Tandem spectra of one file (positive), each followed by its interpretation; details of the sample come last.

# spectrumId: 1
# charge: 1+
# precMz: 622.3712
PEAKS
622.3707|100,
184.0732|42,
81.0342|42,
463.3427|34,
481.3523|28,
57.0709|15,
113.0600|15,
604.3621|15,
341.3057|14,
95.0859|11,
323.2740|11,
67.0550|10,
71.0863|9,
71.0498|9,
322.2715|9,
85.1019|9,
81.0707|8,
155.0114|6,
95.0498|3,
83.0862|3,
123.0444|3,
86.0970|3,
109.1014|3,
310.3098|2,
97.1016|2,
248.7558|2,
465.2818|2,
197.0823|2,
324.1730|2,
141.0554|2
Ion formula C30H57NO10P+; adduct and structure open. (p = 0.92). It comes off at 12.3 min.
Peaks:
57.0709 C4H9+
67.0550 C5H7+
71.0498 C4H7O+
71.0863 C5H11+
81.0342 C5H5O+
81.0707 C6H9+
83.0862 C6H11+
85.1019 C6H13+
86.0970 C5H12N+
95.0498 C6H7O+
95.0859 C7H11+
97.1016 C7H13+
109.1014 C8H13+
113.0600 C6H9O2+
123.0444 C7H7O2+
141.0554 C7H9O3+
155.0114 C3H8O5P+
197.0823 C10H13O4+
323.2740 C24H35+
324.1730 C17H27NO3P+
341.3057 C21H41O3+
463.3427 C28H47O5+
481.3523 C28H49O6+
604.3621 C30H55NO9P+
622.3707 C30H57NO10P+ precursor

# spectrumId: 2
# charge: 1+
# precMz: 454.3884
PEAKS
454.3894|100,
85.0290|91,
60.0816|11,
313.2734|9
Ion formula C27H52NO4+; adduct and structure open. Likely class: Fatty Acyls. (p = 1.00). It comes off at 12.2 min.
Peaks:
60.0816 C3H10N+
85.0290 C4H5O2+
454.3894 C27H52NO4+ precursor

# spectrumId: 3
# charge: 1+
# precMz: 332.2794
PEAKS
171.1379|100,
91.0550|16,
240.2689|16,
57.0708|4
C18H38NO4+; most likely C18H34O4 as [M+NH4]+. No structure assigned. (p = 0.93). It comes off at 12.3 min.
Peaks:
57.0708 C4H9+
91.0550 C7H7+
171.1379 C10H19O2+
240.2689 C16H34N+
Structure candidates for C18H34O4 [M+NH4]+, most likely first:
2-octanoyloxyethyl octanoate, CCCCCCCC(=O)OCCOC(=O)CCCCCCC: 0.44
2-(2-ethylhexanoyloxy)ethyl 2-ethylhexanoate, CCCCC(CC)C(=O)OCCOC(=O)C(CC)CCCC: 0.04
other: 0.52

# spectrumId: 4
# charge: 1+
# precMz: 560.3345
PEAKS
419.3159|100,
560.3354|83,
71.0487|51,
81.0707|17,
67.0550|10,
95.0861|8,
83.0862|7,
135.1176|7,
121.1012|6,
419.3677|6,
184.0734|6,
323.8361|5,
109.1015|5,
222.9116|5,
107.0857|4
Ion formula C28H51NO8P+; adduct and structure open. Likely class: Glycerophospholipids. (p = 0.98). It comes off at 12.3 min.
Peaks:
67.0550 C5H7+
71.0487 C4H7O+
81.0707 C6H9+
83.0862 C6H11+
95.0861 C7H11+
107.0857 C8H11+
109.1015 C8H13+
121.1012 C9H13+
135.1176 C10H15+
419.3159 C26H43O4+
560.3354 C28H51NO8P+ precursor

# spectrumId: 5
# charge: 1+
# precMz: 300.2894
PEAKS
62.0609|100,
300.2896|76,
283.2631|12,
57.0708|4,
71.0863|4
C18H37NO2, seen as [M+H]+. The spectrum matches Palmitoylethanolamide, CCCCCCCCCCCCCCCC(=O)NCCO (MSI level 2). The spectrum does not place double bonds or branches. It comes off at 12.3 min.
Peaks:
57.0708 C4H9+
62.0609 C2H8NO+
71.0863 C5H11+
300.2896 C18H38NO2+ precursor

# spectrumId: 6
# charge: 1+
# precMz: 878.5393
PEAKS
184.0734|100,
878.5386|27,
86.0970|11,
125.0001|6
No confident match or formula. It comes off at 12.3 min.

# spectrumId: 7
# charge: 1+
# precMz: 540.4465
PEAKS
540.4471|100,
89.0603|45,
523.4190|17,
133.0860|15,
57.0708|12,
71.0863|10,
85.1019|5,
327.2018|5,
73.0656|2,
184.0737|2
C28H62NO8+; most likely C28H58O8 as [M+NH4]+. No structure assigned. (p = 0.94). It comes off at 12.3 min.
Peaks:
57.0708 C4H9+
71.0863 C5H11+
73.0656 C4H9O+
85.1019 C6H13+
327.2018 C14H31O8+
540.4471 C28H62NO8+ precursor
Structure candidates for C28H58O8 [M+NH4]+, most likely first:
CCCCCCCCCCCCCCOCCOCCOCCOCCOCCOCCOCCO: 0.53
other: 0.47

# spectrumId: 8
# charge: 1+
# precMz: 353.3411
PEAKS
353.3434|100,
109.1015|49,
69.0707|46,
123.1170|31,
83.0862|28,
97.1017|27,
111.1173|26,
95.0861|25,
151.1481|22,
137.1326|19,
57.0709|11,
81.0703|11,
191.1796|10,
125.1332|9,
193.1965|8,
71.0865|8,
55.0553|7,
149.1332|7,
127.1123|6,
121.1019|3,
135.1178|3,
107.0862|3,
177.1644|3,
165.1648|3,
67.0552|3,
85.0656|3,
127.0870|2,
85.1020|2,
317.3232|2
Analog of FA 22:1; mass difference +14.0157, +CH2. So [M+H]+ of C23H44O2. Reads as one more CH2 (methylated form or homolog). The link is tentative. It comes off at 12.2 min.
Peaks:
55.0553 C4H7+
57.0709 C4H9+
67.0552 C5H7+
69.0707 C5H9+
71.0865 C5H11+
81.0703 C6H9+
83.0862 C6H11+
85.0656 C5H9O+
85.1020 C6H13+
95.0861 C7H11+
97.1017 C7H13+
107.0862 C8H11+
109.1015 C8H13+
111.1173 C8H15+
121.1019 C9H13+
123.1170 C9H15+
125.1332 C9H17+
127.1123 C8H15O+
135.1178 C10H15+
137.1326 C10H17+
149.1332 C11H17+
151.1481 C11H19+
165.1648 C12H21+
177.1644 C13H21+
191.1796 C14H23+
353.3434 C23H45O2+ precursor

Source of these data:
Organism: Mus musculus
MS platform: Q Exactive
Genotype: wild type
Extract: chloroform lipid extract, 3x diluted
Material: whole brain
Method: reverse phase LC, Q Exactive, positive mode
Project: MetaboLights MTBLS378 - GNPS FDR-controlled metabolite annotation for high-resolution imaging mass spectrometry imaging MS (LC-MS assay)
